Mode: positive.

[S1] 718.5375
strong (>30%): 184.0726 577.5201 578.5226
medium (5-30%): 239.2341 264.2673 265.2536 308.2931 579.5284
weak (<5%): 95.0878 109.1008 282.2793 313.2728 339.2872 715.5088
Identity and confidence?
Ion formula C39H77NO8P+; adduct and structure open. Likely class: Glycerophospholipids. RT = 9.7 min.
Annotated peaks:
  264.2673 = C18H34N+
  265.2536 = C18H33O+
  308.2931 = C20H38NO+
  577.5201 = C37H69O4+ loss of C2H8NO4P

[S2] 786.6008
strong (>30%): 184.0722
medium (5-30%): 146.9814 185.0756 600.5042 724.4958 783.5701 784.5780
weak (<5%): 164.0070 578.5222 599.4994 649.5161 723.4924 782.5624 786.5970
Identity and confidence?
Ion formula C44H85NO8P+; adduct and structure open. RT = 9.6 min.
Annotated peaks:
  578.5222 = C33H73NO4P+
  786.5970 = precursor

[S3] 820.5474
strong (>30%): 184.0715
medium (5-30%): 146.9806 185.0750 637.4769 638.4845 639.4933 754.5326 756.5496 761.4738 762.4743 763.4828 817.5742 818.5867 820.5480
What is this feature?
Ion formula C44H80NNaO9P+; adduct and structure open. Likely class: Glycerophospholipids. RT = 9.4 min.
Annotated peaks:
  146.9806 = C2H5NaO4P+
  761.4738 = C41H71NaO9P+ loss of C3H9N
  762.4743 = C41H72NaO9P+•
  763.4828 = C41H73NaO9P+ loss of C3H7N
  820.5480 = precursor

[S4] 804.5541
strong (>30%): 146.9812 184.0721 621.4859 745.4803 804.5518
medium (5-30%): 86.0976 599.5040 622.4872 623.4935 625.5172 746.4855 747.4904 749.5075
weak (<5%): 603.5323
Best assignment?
Ion formula C44H80NNaO8P+; adduct and structure open. RT = 9.5 min.
Annotated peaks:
  146.9812 = C2H5NaO4P+
  599.5040 = C39H67O4+
  745.4803 = C41H71NaO8P+ loss of C3H9N
  746.4855 = C41H72NaO8P+•
  747.4904 = C41H73NaO8P+ loss of C3H7N
  804.5518 = precursor

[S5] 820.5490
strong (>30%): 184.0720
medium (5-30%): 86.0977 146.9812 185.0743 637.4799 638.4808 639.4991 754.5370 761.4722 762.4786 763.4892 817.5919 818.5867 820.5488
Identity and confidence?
Ion formula C44H80NNaO9P+; adduct and structure open. Likely class: Glycerophospholipids. RT = 9.4 min.
Annotated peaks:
  146.9812 = C2H5NaO4P+
  761.4722 = C41H71NaO9P+ loss of C3H9N
  820.5488 = precursor

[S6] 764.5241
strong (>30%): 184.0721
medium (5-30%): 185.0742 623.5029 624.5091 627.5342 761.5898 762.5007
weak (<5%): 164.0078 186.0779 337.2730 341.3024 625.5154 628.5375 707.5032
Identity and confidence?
Ion formula C43H75NO8P+; adduct and structure open. Likely class: Glycerophospholipids. RT = 9.9 min.
Annotated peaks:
  341.3024 = C21H41O3+
  623.5029 = C41H67O4+ loss of C2H8NO4P
  624.5091 = C37H71NO4P+ loss of C6H4O4
  627.5342 = C41H71O4+ loss of C2H4NO4P
  707.5032 = C41H72O7P+ loss of C2H3NO

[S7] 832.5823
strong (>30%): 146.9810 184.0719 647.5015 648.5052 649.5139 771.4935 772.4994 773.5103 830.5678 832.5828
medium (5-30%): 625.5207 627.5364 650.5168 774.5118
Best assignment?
Ion formula C46H84NNaO8P+; adduct and structure open. Another ion of the same compound would help confirm this. RT = 9.5 min.
Annotated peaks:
  146.9810 = C2H5NaO4P+
  648.5052 = C37H72NNaO4P+ loss of C9H12O4
  773.5103 = C43H75NaO8P+ loss of C3H9N
  832.5828 = precursor

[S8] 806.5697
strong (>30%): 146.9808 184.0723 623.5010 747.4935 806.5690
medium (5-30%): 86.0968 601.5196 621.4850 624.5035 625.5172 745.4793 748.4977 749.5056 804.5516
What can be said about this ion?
Ion C46H81NO8P+, likely [M+H]+ of C46H80NO8P; structure open. Likely class: Glycerophospholipids. RT = 9.7 min.
Annotated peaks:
  86.0968 = C5H12N+
  601.5196 = C39H69O4+
  747.4935 = C43H72O8P+ loss of C3H9N
  749.5056 = C43H74O8P+ loss of C3H7N
  806.5690 = precursor

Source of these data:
Source: Mus musculus
Instrument: impact
Preparation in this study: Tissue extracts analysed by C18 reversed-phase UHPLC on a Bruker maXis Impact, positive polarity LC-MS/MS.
Run details: material: uterus; method: C18 RP-UHPLC positive maXis Impact; treatment: GBS colonization
Repository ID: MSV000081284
